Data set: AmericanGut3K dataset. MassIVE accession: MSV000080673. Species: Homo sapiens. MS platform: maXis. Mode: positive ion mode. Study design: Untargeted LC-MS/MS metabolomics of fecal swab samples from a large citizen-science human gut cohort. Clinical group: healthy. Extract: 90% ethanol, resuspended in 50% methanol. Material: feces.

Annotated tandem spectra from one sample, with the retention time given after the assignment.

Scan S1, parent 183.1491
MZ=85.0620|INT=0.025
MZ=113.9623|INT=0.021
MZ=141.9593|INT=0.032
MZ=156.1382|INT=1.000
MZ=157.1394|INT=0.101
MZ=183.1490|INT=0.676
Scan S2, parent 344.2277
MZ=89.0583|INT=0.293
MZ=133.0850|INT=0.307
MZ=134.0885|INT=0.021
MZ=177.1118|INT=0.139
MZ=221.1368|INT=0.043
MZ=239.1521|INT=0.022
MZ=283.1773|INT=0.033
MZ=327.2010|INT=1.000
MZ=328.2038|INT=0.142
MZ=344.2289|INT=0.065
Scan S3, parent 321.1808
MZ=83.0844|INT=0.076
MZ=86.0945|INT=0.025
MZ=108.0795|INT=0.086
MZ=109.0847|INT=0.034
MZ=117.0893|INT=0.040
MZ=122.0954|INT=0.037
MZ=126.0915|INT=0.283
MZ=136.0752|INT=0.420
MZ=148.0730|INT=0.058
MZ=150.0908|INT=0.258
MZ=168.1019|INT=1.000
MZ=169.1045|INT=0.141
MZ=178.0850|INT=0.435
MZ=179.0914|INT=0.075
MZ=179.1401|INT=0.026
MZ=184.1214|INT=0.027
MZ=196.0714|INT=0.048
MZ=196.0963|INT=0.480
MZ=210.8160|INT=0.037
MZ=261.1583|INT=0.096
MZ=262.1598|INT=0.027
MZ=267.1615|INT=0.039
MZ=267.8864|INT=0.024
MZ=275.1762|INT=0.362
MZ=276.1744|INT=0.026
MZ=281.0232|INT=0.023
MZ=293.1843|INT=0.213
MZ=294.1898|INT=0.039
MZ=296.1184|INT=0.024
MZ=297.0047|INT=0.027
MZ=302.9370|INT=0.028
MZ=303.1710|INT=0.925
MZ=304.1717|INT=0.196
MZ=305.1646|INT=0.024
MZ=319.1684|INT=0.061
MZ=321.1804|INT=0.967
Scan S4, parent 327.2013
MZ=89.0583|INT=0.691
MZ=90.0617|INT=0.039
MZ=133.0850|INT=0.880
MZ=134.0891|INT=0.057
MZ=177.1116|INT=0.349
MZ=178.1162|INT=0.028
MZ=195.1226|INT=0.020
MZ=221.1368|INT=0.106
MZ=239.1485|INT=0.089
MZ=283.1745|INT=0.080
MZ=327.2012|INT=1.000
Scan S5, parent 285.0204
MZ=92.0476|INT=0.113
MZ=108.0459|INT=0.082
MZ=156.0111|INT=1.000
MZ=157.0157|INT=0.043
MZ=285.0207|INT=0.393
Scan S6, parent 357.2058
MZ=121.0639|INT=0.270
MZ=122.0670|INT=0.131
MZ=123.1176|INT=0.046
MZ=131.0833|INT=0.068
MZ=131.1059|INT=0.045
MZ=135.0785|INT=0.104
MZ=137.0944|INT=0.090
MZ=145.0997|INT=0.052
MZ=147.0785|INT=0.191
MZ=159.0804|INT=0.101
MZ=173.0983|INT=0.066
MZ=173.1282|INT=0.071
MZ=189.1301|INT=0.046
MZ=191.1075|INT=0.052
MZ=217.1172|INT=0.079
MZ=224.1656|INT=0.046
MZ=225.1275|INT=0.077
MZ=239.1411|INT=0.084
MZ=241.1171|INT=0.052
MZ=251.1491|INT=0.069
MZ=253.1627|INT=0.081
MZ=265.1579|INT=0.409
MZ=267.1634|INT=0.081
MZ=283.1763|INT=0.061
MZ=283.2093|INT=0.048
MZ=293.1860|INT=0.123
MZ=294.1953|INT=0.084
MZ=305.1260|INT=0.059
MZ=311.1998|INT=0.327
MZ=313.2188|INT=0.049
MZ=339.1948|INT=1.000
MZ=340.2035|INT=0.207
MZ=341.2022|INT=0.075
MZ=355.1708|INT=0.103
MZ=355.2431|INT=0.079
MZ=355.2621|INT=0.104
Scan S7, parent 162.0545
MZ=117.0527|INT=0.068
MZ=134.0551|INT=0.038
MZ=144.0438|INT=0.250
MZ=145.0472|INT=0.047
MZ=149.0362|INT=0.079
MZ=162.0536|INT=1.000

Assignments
S1 (183.1491): Ion C10H19N2O+, likely [M+H]+ of C10H18N2O; structure open. Retention 3.2 min.
Peak assignments: 156.1382 C9H18NO+; 183.1490 precursor
S2 (344.2277): Best structure, with high confidence: heptaethylene glycol, OCCOCCOCCOCCOCCOCCOCCO (C14H30O8, [M+NH4]+). Likely class: Organooxygen compounds. Retention 2.3 min.
Peak assignments: 133.0850 C6H13O3+; 177.1118 C8H17O4+; 327.2010 C14H31O8+; 344.2289 precursor
Ranked candidates for C14H30O8 [M+NH4]+: heptaethylene glycol, OCCOCCOCCOCCOCCOCCOCCO 0.97; something else 0.03
S3 (321.1808): Ion C17H25N2O4+, likely [M+H]+ of C17H24N2O4; structure open. Retention 3.5 min.
Peak assignments: 83.0844 C6H11+; 126.0915 C7H12NO+; 136.0752 C8H10NO+; 150.0908 C9H12NO+; 168.1019 C9H14NO2+; 178.0850 C10H12NO2+; 196.0963 C10H14NO3+; 261.1583 C15H21N2O2+; 275.1762 C16H23N2O2+; 293.1843 C16H25N2O3+; 303.1710 C17H23N2O3+; 321.1804 precursor
S4 (327.2013): Best structure, with high confidence: heptaethylene glycol, OCCOCCOCCOCCOCCOCCOCCO (C14H30O8, [M+H]+). Retention 2.3 min.
Peak assignments: 133.0850 C6H13O3+; 177.1116 C8H17O4+; 221.1368 C10H21O5+; 239.1485 C10H23O6+; 283.1745 C12H27O7+; 327.2012 precursor
Ranked candidates for C14H30O8 [M+H]+: heptaethylene glycol, OCCOCCOCCOCCOCCOCCOCCO 0.96; something else 0.04
S5 (285.0204): Best structure, with high confidence: Sulfachloropyridazine, Nc1ccc(S(=O)(=O)Nc2ccc(Cl)nn2)cc1 (C10H9ClN4O2S, [M+H]+). Likely class: Benzene and substituted derivatives. Retention 2.8 min.
Peak assignments: 156.0111 C6H6NO2S+; 285.0207 precursor
Ranked candidates for C10H9ClN4O2S [M+H]+: Sulfachloropyridazine, Nc1ccc(S(=O)(=O)Nc2ccc(Cl)nn2)cc1 0.90; Sulfaclozine, Nc1ccc(S(=O)(=O)Nc2cncc(Cl)n2)cc1 0.04; something else 0.06
S6 (357.2058): Composition C22H29O4+; not identified further. Retention 4.1 min.
Peak assignments: 121.0639 C8H9O+; 123.1176 C9H15+; 131.1059 C7H15O2+; 159.0804 C11H11O+; 225.1275 C16H17O+; 239.1411 C17H19O+; 265.1579 C19H21O+; 311.1998 C21H27O2+; 339.1948 C22H27O3+; 340.2035 C22H28O3+•
S7 (162.0545): Ion C9H8NO2+, likely [M+H]+ of C9H7NO2; structure open. Retention 0.6 min.
Peak assignments: 144.0438 C9H6NO+; 162.0536 precursor
Ranked candidates for C9H7NO2 [M+H]+: 2,8-Quinolinediol, O=c1ccc2cccc(O)c2[nH]1 0.28; 2,4-Quinolinediol, Oc1cc(O)c2ccccc2n1 0.08; 7-hydroxy-1H-quinolin-2-one, O=c1ccc2ccc(O)cc2[nH]1 0.06; quinoline-2,6-diol, Oc1ccc2nc(O)ccc2c1 0.05; 3-hydroxy-1H-quinolin-2-one, O=c1[nH]c2ccccc2cc1O 0.05; something else 0.48
